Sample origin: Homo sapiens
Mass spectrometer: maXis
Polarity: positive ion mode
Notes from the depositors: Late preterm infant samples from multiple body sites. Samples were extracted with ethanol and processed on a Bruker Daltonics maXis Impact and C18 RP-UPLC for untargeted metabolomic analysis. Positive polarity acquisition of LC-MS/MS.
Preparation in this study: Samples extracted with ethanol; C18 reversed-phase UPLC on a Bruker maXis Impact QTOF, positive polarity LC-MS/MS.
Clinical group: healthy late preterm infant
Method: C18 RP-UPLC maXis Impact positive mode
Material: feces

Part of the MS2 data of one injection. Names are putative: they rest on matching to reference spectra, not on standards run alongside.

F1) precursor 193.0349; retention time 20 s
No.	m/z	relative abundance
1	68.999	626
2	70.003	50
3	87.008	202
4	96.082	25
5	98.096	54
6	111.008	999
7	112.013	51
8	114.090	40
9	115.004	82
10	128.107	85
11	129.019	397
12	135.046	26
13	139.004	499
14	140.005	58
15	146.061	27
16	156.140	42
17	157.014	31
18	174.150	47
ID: [M+H]+, C6H8O7, O=C(O)CC(O)(CC(=O)O)C(=O)O, Citric acid [level 2].
Assigned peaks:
- 68.999: C3HO2+ (loss of C3H8O5)
- 87.008: C3H3O3+ (loss of C3H6O4)
- 111.008: C5H3O3+ (loss of CH6O4)
- 115.004: C4H3O4+ (loss of C2H6O3)
- 129.019: C5H5O4+ (loss of CH2O2 + H2O)

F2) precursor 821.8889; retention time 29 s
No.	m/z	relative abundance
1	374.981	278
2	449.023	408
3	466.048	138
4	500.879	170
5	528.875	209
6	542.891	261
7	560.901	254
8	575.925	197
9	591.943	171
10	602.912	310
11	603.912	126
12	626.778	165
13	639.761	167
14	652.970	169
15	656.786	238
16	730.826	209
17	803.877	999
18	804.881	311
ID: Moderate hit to Iohexol, CC(=O)N(CC(O)CO)c1c(I)c(C(=O)NCC(O)CO)c(I)c(C(=O)NCC(O)CO)c1I; C19H26I3N3O9 as [M+H]+. The formula is firmer than the structure. Class: Benzenoids / Benzene and substituted derivatives.

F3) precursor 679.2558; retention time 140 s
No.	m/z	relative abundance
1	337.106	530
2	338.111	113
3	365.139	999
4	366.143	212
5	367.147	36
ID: No annotation.

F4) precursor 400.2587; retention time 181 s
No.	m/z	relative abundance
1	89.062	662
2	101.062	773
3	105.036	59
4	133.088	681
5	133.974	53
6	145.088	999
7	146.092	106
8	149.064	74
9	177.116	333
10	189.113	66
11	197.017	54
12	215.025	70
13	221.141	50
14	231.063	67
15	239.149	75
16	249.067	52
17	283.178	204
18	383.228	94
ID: Likely formula C17H34O9 ([M+NH4]+, ion C17H38NO9+).
Assigned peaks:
- 89.062: C4H9O2+
- 101.062: C5H9O2+
- 105.036: C7H5O+
- 145.088: C7H13O3+
- 189.113: C9H17O4+
- 221.141: C10H21O5+ (loss of C7H17NO4)
- 239.149: C10H23O6+ (loss of C7H15NO3)
- 283.178: C12H27O7+ (loss of C5H11NO2)
- 383.228: C17H35O9+ (loss of NH3)
Structure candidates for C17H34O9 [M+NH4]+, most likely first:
- CCOC(=O)CCOCCOCCOCCOCCOCCOCCO (0.24)
- OCCOCCOCCOCCOCCOCCOCC1COCCO1 (in silico) (0.05)
- something else (0.71)

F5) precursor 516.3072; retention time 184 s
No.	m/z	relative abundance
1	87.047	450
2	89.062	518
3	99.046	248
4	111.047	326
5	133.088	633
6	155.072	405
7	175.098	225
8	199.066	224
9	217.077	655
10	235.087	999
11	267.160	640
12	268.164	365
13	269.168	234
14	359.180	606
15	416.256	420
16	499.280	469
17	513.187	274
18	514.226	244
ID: The ion is C22H46NO12+.
Assigned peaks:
- 87.047: C4H7O2+
- 89.062: C4H9O2+
- 99.046: C5H7O2+
- 155.072: C8H11O3+
- 175.098: C8H15O4+
- 267.160: C15H23O4+
- 416.256: C17H38NO10+ (loss of C5H8O2)
- 499.280: C22H43O12+ (loss of NH3)

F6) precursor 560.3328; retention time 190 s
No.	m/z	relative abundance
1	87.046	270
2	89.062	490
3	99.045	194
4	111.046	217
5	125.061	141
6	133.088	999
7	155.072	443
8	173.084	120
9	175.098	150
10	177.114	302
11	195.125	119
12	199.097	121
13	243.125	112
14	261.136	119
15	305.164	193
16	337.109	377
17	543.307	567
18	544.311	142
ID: Likely formula C24H46O13 ([M+NH4]+, ion C24H50NO13+).
Assigned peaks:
- 87.046: C4H7O2+
- 89.062: C4H9O2+
- 99.045: C5H7O2+
- 111.046: C6H7O2+
- 125.061: C7H9O2+
- 155.072: C8H11O3+
- 173.084: C8H13O4+
- 175.098: C8H15O4+
- 195.125: C8H19O5+
- 199.097: C10H15O4+
- 243.125: C12H19O5+
- 261.136: C12H21O6+
- 305.164: C14H25O7+
- 543.307: C24H47O13+ (loss of NH3)

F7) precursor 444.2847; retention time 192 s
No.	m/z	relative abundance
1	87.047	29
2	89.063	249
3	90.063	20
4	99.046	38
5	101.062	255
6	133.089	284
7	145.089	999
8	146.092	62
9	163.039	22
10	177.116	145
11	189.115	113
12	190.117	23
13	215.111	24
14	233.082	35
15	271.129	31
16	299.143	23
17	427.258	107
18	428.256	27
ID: Likely formula C19H38O10 ([M+NH4]+, ion C19H42NO10+).
Assigned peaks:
- 101.062: C5H9O2+
- 145.089: C7H13O3+
- 189.115: C9H17O4+
- 427.258: C19H39O10+ (loss of NH3)
Structure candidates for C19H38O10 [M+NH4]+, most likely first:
- CCOC(=O)CCOCCOCCOCCOCCOCCOCCOCCO (0.23)
- OCCOCCOCCOCCOCCOCCOCCOCC1COCCO1 (in silico) (0.06)
- something else (0.71)

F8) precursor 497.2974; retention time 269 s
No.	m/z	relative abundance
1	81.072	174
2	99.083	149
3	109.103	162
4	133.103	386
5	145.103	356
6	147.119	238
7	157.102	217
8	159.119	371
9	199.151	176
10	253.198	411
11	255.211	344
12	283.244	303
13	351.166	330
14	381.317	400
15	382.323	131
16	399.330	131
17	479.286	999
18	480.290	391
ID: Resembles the [M+H-2H2O]+ spectrum of 5beta-Bufol (CC(CCCC(C)(O)CO)C1CCC2C3C(O)CC4CC(O)CCC4(C)C3CC(O)C12C, m/z 417.3363); the precursor differs by +O3S. Ion formula C27H45O6S+. The formula is firmer than the structure.
Assigned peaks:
- 109.103: C8H13+
- 145.103: C11H13+
- 147.119: C11H15+
- 157.102: C12H13+
- 159.119: C12H15+
- 199.151: C15H19+
- 255.211: C19H27+
- 351.166: C19H27O4S+ (loss of C8H18O2)
- 381.317: C24H45OS+ (loss of C3O5)
- 399.330: C27H43O2+ (loss of H2O4S)
- 479.286: C27H43O5S+ (loss of H2O)

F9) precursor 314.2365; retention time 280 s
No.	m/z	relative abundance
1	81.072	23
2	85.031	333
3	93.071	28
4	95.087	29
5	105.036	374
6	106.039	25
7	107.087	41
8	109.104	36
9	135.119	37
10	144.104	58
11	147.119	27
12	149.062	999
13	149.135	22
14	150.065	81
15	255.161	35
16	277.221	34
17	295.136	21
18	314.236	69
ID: The ion is C17H32NO4+.
Assigned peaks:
- 85.031: C4H5O2+
- 105.036: C7H5O+
- 107.087: C8H11+
- 144.104: C7H14NO2+ (loss of C10H18O2)
- 149.062: C9H9O2+ (loss of C8H23NO2)
- 314.236: C17H32NO4+ (precursor)

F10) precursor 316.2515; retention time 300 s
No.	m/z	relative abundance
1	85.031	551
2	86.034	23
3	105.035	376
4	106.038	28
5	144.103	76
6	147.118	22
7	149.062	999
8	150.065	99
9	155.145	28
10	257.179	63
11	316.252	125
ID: The ion is C17H34NO4+.
Assigned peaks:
- 85.031: C4H5O2+
- 105.035: C7H5O+
- 144.103: C7H14NO2+ (loss of C10H20O2)
- 149.062: C9H9O2+ (loss of C8H25NO2)
- 257.179: C14H25O4+ (loss of C3H9N)
- 316.252: C17H34NO4+ (precursor)

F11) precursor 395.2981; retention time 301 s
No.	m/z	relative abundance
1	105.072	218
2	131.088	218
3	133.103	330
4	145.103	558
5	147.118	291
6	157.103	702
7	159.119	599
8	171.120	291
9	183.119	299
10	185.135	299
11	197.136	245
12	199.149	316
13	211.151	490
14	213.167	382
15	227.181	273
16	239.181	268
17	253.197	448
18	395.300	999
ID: The ion is C27H39O2+. Class: Steroids and steroid derivatives.
Assigned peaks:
- 105.072: C8H9+
- 131.088: C10H11+
- 145.103: C11H13+
- 147.118: C11H15+
- 157.103: C12H13+
- 159.119: C12H15+
- 171.120: C13H15+
- 183.119: C14H15+
- 185.135: C14H17+
- 197.136: C15H17+ (loss of C12H22O2)
- 199.149: C15H19+ (loss of C12H20O2)
- 211.151: C16H19+ (loss of C11H20O2)
- 213.167: C16H21+ (loss of C11H18O2)
- 227.181: C17H23+ (loss of C10H16O2)
- 239.181: C18H23+ (loss of C9H16O2)
- 253.197: C19H25+ (loss of C8H14O2)
- 395.300: C27H39O2+ (precursor)

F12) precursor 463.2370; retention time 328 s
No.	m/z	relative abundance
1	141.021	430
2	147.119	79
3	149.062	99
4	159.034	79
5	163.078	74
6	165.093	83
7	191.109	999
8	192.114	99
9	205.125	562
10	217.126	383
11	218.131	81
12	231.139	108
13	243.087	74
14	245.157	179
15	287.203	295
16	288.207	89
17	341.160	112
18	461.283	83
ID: The ion is C25H35O8+.
Assigned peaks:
- 141.021: C6H5O4+
- 147.119: C11H15+
- 149.062: C9H9O2+
- 163.078: C10H11O2+
- 165.093: C10H13O2+
- 191.109: C12H15O2+
- 205.125: C13H17O2+
- 217.126: C14H17O2+
- 231.139: C15H19O2+
- 243.087: C11H15O6+
- 245.157: C16H21O2+
- 287.203: C19H27O2+ (loss of C6H8O6)
- 341.160: C17H25O7+ (loss of C8H10O)

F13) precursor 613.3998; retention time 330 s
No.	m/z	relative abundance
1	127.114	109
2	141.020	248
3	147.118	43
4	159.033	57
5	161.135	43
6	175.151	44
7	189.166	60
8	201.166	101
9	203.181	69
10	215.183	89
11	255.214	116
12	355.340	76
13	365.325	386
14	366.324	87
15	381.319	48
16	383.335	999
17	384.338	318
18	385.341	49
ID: Likely formula C33H56O10 ([M+H]+, ion C33H57O10+). Class: Steroids and steroid derivatives.
Assigned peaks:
- 127.114: C8H15O+
- 141.020: C6H5O4+
- 147.118: C11H15+
- 161.135: C12H17+
- 175.151: C13H19+
- 189.166: C14H21+
- 201.166: C15H21+
- 203.181: C15H23+
- 215.183: C16H23+
- 255.214: C19H27+
- 355.340: C26H43+
- 383.335: C27H43O+

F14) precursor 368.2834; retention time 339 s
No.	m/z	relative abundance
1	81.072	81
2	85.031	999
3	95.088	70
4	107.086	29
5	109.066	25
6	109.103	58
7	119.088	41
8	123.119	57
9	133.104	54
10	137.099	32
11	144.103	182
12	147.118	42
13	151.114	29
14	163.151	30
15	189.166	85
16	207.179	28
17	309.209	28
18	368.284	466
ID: The ion is C21H38NO4+.
Assigned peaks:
- 81.072: C6H9+
- 85.031: C4H5O2+
- 109.103: C8H13+
- 119.088: C9H11+
- 123.119: C9H15+
- 144.103: C7H14NO2+
- 147.118: C11H15+
- 189.166: C14H21+ (loss of C7H17NO4)
- 368.284: C21H38NO4+ (precursor)

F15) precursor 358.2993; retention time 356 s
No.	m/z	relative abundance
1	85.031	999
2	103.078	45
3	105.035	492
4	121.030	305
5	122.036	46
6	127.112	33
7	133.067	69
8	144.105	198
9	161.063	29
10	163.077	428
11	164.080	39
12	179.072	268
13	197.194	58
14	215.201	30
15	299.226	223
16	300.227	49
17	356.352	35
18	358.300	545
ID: The ion is C20H40NO4+.
Assigned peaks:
- 85.031: C4H5O2+
- 103.078: C5H11O2+
- 105.035: C7H5O+
- 121.030: C7H5O2+
- 133.067: C9H9O+
- 144.105: C7H14NO2+
- 163.077: C10H11O2+ (loss of C10H29NO2)
- 197.194: C13H25O+ (loss of C7H15NO3)
- 299.226: C17H31O4+ (loss of C3H9N)
- 358.300: C20H40NO4+ (precursor)

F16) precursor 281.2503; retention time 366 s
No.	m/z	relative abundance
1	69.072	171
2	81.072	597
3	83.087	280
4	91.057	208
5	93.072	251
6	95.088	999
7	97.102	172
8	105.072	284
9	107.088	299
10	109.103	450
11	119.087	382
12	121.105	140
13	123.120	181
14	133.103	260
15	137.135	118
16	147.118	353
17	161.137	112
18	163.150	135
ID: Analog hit: FA 20:2 | [M+H]+ | delta -28.0313 | -C2H4. Ion C18H33O2+, neutral C18H32O2. Reads as C2H4 fewer (chain two carbons shorter). The formula is firmer than the structure.
Assigned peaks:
- 69.072: C5H9+
- 81.072: C6H9+
- 83.087: C6H11+ (loss of C12H22O2)
- 93.072: C7H9+ (loss of C11H24O2)
- 95.088: C7H11+ (loss of C11H22O2)
- 97.102: C7H13+ (loss of C11H20O2)
- 105.072: C8H9+ (loss of C10H24O2)
- 107.088: C8H11+ (loss of C10H22O2)
- 109.103: C8H13+ (loss of C10H20O2)
- 119.087: C9H11+ (loss of C9H22O2)
- 137.135: C10H17+ (loss of C8H16O2)
- 147.118: C11H15+ (loss of C7H18O2)
- 163.150: C12H19+ (loss of C6H14O2)

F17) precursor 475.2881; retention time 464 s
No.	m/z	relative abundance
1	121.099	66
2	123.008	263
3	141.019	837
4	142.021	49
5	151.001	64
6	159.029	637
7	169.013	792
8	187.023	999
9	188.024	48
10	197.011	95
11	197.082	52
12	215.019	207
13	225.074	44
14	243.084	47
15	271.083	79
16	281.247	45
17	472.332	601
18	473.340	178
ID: Likely formula C24H42O9 ([M+H]+, ion C24H43O9+). Class: Carboxylic acids and derivatives.
Assigned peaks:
- 141.019: C6H5O4+
- 159.029: C6H7O5+
- 169.013: C7H5O5+
- 187.023: C7H7O6+
- 197.011: C8H5O6+
- 197.082: C10H13O4+
- 215.019: C8H7O7+
- 281.247: C18H33O2+ (loss of C6H10O7)

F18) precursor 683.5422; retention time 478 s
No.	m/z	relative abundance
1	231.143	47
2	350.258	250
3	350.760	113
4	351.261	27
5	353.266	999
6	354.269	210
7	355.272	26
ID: The ion is C38H76NaO8+.
Assigned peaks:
- 353.266: C19H38NaO4+

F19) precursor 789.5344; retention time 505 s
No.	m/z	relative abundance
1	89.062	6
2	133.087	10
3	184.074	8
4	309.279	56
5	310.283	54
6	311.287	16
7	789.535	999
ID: No annotation.

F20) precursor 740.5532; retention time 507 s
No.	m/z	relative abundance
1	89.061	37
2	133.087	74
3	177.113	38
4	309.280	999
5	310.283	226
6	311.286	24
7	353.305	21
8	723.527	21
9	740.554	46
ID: Likely formula C38H74O12 ([M+NH4]+, ion C38H78NO12+). Class: Fatty Acyls.
Assigned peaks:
- 309.280: C20H37O2+
- 740.554: C38H78NO12+ (precursor)
Structure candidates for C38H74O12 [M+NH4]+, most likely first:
- CCCCCCCCC=CCCCCCCCC(=O)OCCOCCOCCOCCOCCOCCOCCOCCOCCOCCO (in silico) (0.22)
- something else (0.78)

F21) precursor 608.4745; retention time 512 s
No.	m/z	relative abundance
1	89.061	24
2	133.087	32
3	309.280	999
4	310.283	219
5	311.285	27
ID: Likely formula C32H62O9 ([M+NH4]+, ion C32H66NO9+). Class: Fatty Acyls.
Assigned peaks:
- 309.280: C20H37O2+
Structure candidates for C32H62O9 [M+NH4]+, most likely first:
- CCCCCCCCC=CCCCCCCCC(=O)OCCOCCOCCOCCOCCOCCOCCO (in silico) (0.17)
- something else (0.83)

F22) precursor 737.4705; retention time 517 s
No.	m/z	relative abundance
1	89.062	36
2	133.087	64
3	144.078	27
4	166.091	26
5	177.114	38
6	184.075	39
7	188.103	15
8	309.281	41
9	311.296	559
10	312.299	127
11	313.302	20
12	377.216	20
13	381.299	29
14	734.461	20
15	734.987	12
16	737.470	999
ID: No confident match or formula.

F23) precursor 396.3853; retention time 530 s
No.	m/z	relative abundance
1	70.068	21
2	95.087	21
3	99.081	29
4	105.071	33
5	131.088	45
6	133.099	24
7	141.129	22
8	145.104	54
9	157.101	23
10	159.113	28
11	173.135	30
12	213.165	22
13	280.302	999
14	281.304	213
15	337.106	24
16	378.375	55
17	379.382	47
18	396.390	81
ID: The ion is C25H50NO2+.
Assigned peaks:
- 131.088: C10H11+
- 145.104: C11H13+
- 280.302: C19H38N+ (loss of C6H12O2)
- 378.375: C25H48NO+ (loss of H2O)
- 396.390: C25H50NO2+ (precursor)

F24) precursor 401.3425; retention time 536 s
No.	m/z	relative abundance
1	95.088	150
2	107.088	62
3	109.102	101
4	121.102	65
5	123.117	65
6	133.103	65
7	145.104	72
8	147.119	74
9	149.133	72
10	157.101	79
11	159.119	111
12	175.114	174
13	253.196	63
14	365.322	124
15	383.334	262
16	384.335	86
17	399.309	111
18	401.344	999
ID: 7-Oxocholesterol, C27H44O2, [M+H]+, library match (level 2). SMILES CC(C)CCCC(C)C1CCC2C3C(=O)C=C4CC(O)CCC4(C)C3CCC12C.
Assigned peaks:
- 95.088: C7H11+
- 107.088: C8H11+
- 109.102: C8H13+
- 121.102: C9H13+
- 123.117: C9H15+
- 145.104: C11H13+
- 147.119: C11H15+
- 149.133: C11H17+
- 157.101: C12H13+
- 159.119: C12H15+
- 175.114: C12H15O+
- 365.322: C27H41+ (loss of 2 H2O)
- 383.334: C27H43O+ (loss of H2O)
- 401.344: C27H45O2+ (precursor)

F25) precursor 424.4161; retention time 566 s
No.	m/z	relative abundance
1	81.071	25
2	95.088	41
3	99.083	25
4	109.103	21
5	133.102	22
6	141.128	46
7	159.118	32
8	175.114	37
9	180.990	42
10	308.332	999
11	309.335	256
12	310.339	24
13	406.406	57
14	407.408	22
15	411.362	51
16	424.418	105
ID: Level 4: C27H53NO2 | [M+H]+.
Assigned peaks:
- 95.088: C7H11+
- 141.128: C9H17O+
- 308.332: C21H42N+ (loss of C6H12O2)
- 406.406: C27H52NO+ (loss of H2O)
- 424.418: C27H54NO2+ (precursor)
